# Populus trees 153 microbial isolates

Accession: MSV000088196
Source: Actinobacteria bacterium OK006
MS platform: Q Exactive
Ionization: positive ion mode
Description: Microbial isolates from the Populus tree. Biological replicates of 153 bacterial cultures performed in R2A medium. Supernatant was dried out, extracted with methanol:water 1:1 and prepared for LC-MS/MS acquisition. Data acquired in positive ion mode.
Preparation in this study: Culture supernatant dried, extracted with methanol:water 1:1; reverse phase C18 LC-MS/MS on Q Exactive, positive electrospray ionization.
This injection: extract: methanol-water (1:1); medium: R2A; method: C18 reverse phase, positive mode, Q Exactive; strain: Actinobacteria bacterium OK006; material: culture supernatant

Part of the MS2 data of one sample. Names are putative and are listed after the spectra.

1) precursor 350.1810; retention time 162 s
mz 111.0805; RelativeIntensity 16; ann C7H11O+
mz 127.0391; RelativeIntensity 2
mz 143.1068; RelativeIntensity 6; ann C8H15O2+
mz 144.0656; RelativeIntensity 3
mz 156.1021; RelativeIntensity 75; ann C8H14NO2+
mz 157.1054; RelativeIntensity 4
mz 171.1017; RelativeIntensity 100; ann C9H15O3+
mz 172.1050; RelativeIntensity 7
mz 188.1283; RelativeIntensity 14; ann C9H18NO3+
mz 198.1126; RelativeIntensity 16; ann C10H16NO3+
mz 222.1127; RelativeIntensity 3
mz 237.1212; RelativeIntensity 11
2) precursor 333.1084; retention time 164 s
mz 132.1021; RelativeIntensity 8
mz 171.1018; RelativeIntensity 12
mz 182.1179; RelativeIntensity 12
mz 192.1022; RelativeIntensity 7; ann C11H14NO2+
mz 196.1337; RelativeIntensity 6
mz 202.0170; RelativeIntensity 22
mz 203.0815; RelativeIntensity 5; ann C11H11N2O2+
mz 233.1288; RelativeIntensity 19; ann C13H17N2O2+ (C3O4 lost)
mz 240.1234; RelativeIntensity 19
mz 245.0605; RelativeIntensity 11
mz 263.0712; RelativeIntensity 11
mz 269.0920; RelativeIntensity 27; ann C15H13N2O3+ (CH2O2 + H2O lost)
mz 270.1356; RelativeIntensity 6
mz 287.1030; RelativeIntensity 29; ann C15H15N2O4+ (CH2O2 lost)
mz 315.0978; RelativeIntensity 100; ann C16H15N2O5+ (H2O lost)
mz 315.1714; RelativeIntensity 11
mz 316.1011; RelativeIntensity 15
mz 333.1103; RelativeIntensity 15; ann C16H17N2O6+ precursor
3) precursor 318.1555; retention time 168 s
mz 128.1071; RelativeIntensity 12; ann C7H14NO+
mz 155.0704; RelativeIntensity 11; ann C8H11O3+
mz 156.1021; RelativeIntensity 5; ann C8H14NO2+
mz 158.1178; RelativeIntensity 4; ann C8H16NO2+
mz 169.0609; RelativeIntensity 6
mz 180.1021; RelativeIntensity 100; ann C10H14NO2+
mz 181.1055; RelativeIntensity 6
mz 182.1178; RelativeIntensity 26; ann C10H16NO2+
mz 183.1211; RelativeIntensity 5
mz 200.1282; RelativeIntensity 6; ann C10H18NO3+
mz 210.1126; RelativeIntensity 6; ann C11H16NO3+
mz 226.1077; RelativeIntensity 33; ann C11H16NO4+ (C3H8O3 lost)
mz 228.1233; RelativeIntensity 10; ann C11H18NO4+ (C3H6O3 lost)
mz 229.1075; RelativeIntensity 8; ann C11H17O5+ (C3H7NO2 lost)
mz 236.1284; RelativeIntensity 5; ann C13H18NO3+ (CH6O4 lost)
mz 254.1389; RelativeIntensity 7; ann C13H20NO4+ (CH2O2 + H2O lost)
mz 287.1969; RelativeIntensity 4
mz 300.1447; RelativeIntensity 6; ann C14H22NO6+ (H2O lost)

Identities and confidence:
1 (350.1810): C15H28NO8+; most likely C15H27NO8 as [M+H]+. No structure assigned.
Possible structures for C15H27NO8 [M+H]+ (probability): COC(=O)CCCCCCC(=O)NC1OC(CO)C(O)C(O)C1O (in silico) (0.10) | not listed (0.90)
2 (333.1084): C16H17N2O6+; most likely C16H16N2O6 as [M+H]+. No structure assigned.
Possible structures for C16H16N2O6 [M+H]+ (probability): O=C(O)CCC(=O)C(=O)NC(Cc1c[nH]c2ccccc12)C(=O)O (in silico) (0.07) | O=C(O)CCC1(C(=O)O)NC(C(=O)O)Cc2c1[nH]c1ccccc21 (0.04) | not listed (0.89)
3 (318.1555): C14H24NO7+; most likely C14H23NO7 as [M+H]+. No structure assigned. Likely class: Carboxylic acids and derivatives. (p = 0.99)
